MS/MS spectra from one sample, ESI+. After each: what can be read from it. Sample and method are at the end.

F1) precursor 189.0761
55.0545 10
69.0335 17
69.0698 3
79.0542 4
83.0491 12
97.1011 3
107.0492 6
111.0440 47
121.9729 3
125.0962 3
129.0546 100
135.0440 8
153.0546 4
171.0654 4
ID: Composition C8H13O5+; not identified further. Estimated probability 1.00. Elutes at 3.2 min.
Peaks:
55.0545: C4H7+
69.0335: C4H5O+
79.0542: C6H7+
83.0491: C5H7O+
107.0492: C7H7O+ (loss of CH6O4)
111.0440: C6H7O2+ (loss of C2H6O3)
129.0546: C6H9O3+ (loss of C2H4O2)
135.0440: C8H7O2+ (loss of 3 H2O)

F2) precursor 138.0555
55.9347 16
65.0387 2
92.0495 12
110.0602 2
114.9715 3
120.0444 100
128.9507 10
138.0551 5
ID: Composition C7H8NO2+; not identified further. Likely class: Benzene and substituted derivatives. Estimated probability 1.00. Elutes at 3.9 min.
Peaks:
92.0495: C6H6N+ (loss of CH2O2)
120.0444: C7H6NO+ (loss of H2O)
138.0551: precursor

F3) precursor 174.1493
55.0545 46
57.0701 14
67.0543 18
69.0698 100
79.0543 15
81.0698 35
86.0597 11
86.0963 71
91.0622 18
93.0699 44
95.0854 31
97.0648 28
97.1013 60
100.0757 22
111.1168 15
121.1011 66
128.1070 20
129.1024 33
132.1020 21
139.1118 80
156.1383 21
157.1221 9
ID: Level 3: related to the [M+H]+ ion of Allyl hexanoate, C=CCOC(=O)CCCCC, with +H3N (+17.0265 Da). (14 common, 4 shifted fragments) Ion formula C9H20NO2+. Probably ammonia added, most simply the ammonium adduct of the same compound; the site is not known. The formula is firmer than the structure. Elutes at 4.1 min.
Peaks:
55.0545: C4H7+
57.0701: C4H9+
67.0543: C5H7+
69.0698: C5H9+
79.0543: C6H7+ (loss of C3H13NO2)
81.0698: C6H9+ (loss of C3H11NO2)
86.0597: C4H8NO+ (loss of C5H12O)
86.0963: C5H12N+ (loss of C4H8O2)
93.0699: C7H9+ (loss of C2H11NO2)
95.0854: C7H11+ (loss of C2H9NO2)
97.0648: C6H9O+ (loss of C3H11NO)
97.1013: C7H13+ (loss of C2H7NO2)
100.0757: C5H10NO+ (loss of C4H10O)
111.1168: C8H15+ (loss of CH5NO2)
121.1011: C9H13+ (loss of 2 H2O + NH3)
128.1070: C7H14NO+ (loss of C2H6O)
132.1020: C6H14NO2+ (loss of C3H6)
139.1118: C9H15O+ (loss of H2O + NH3)
156.1383: C9H18NO+ (loss of H2O)
157.1221: C9H17O2+ (loss of NH3)

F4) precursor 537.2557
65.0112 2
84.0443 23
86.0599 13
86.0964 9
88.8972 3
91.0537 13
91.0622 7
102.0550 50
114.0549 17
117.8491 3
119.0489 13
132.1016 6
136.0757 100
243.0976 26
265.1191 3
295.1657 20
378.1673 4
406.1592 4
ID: Likely formula C25H36N4O9 ([M+H]+, ion C25H37N4O9+). Likely class: Polypeptides. Estimated probability 1.00. Elutes at 4.5 min.
Peaks:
84.0443: C4H6NO+
86.0599: C4H8NO+
86.0964: C5H12N+
91.0537: C7H7+
102.0550: C4H8NO2+
114.0549: C5H8NO2+
119.0489: C8H7O+
132.1016: C6H14NO2+
243.0976: C10H15N2O5+
295.1657: C15H23N2O4+
406.1592: C19H24N3O7+

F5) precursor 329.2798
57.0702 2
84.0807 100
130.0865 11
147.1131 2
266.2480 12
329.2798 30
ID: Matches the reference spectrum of Lauroyl Lysine. Formula C18H36N2O3, ion [M+H]+, structure C(=O)(O)C(N)CCCCNC(=O)CCCCCCCCCCC. Alternative with the same formula: Lys-C12:0. Elutes at 6.0 min.
Peaks:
84.0807: C5H10N+
130.0865: C6H12NO2+
147.1131: C6H15N2O2+
266.2480: C17H32NO+ (loss of CH5NO2)
329.2798: precursor

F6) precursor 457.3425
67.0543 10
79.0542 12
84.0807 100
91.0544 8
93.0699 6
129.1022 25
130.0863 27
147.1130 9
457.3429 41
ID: C28H44N2O3, [M+H]+: FA 22:6 amide of lysine or an isomer (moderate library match). Double-bond position and branching are not determined. Elutes at 6.5 min.
Peaks:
67.0543: C5H7+
79.0542: C6H7+
84.0807: C5H10N+
91.0544: C7H7+
93.0699: C7H9+
130.0863: C6H12NO2+
147.1130: C6H15N2O2+
457.3429: precursor

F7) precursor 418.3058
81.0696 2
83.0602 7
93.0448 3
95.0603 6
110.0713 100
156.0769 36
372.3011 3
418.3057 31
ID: Likely formula C24H39N3O3 ([M+H]+, ion C24H40N3O3+). Likely class: Carboxylic acids and derivatives. Estimated probability 0.99. Elutes at 6.5 min.
Peaks:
83.0602: C4H7N2+
95.0603: C5H7N2+
110.0713: C5H8N3+
156.0769: C6H10N3O2+
418.3057: precursor

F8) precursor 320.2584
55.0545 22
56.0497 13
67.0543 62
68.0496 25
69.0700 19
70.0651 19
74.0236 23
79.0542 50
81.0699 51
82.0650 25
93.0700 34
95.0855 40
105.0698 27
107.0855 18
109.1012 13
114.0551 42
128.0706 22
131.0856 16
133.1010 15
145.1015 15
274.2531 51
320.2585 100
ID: Composition C20H34NO2+; not identified further. Estimated probability 1.00. Elutes at 6.6 min.
Peaks:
55.0545: C4H7+
56.0497: C3H6N+
67.0543: C5H7+
68.0496: C4H6N+
69.0700: C5H9+
70.0651: C4H8N+
74.0236: C2H4NO2+
79.0542: C6H7+
81.0699: C6H9+
82.0650: C5H8N+
93.0700: C7H9+
95.0855: C7H11+
105.0698: C8H9+
107.0855: C8H11+
109.1012: C8H13+
114.0551: C5H8NO2+
128.0706: C6H10NO2+
131.0856: C10H11+
133.1010: C10H13+
145.1015: C11H13+
274.2531: C19H32N+ (loss of CH2O2)
320.2585: precursor
Structure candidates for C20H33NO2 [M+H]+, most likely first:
2-aminoicosa-5,8,11,14-tetraenoic acid, CCCCCC=CCC=CCC=CCC=CCCC(N)C(=O)O 0.12
not listed 0.88

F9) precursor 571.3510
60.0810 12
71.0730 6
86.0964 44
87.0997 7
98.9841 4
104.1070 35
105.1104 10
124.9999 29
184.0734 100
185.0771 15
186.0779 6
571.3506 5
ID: Ion C29H52N2O7P+; neutral C29H51N2O7P, RDBE 6; structure open. Elutes at 7.3 min.
Peaks:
60.0810: C3H10N+
86.0964: C5H12N+
98.9841: H4O4P+
104.1070: C5H14NO+
124.9999: C2H6O4P+
184.0734: C5H15NO4P+
571.3506: precursor

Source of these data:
Species: Mus musculus
Mass spectrometer: Q Exactive
This injection: extract: 70% methanol; material: liver
Data set: BAAT knockout mouse metabolome
Repository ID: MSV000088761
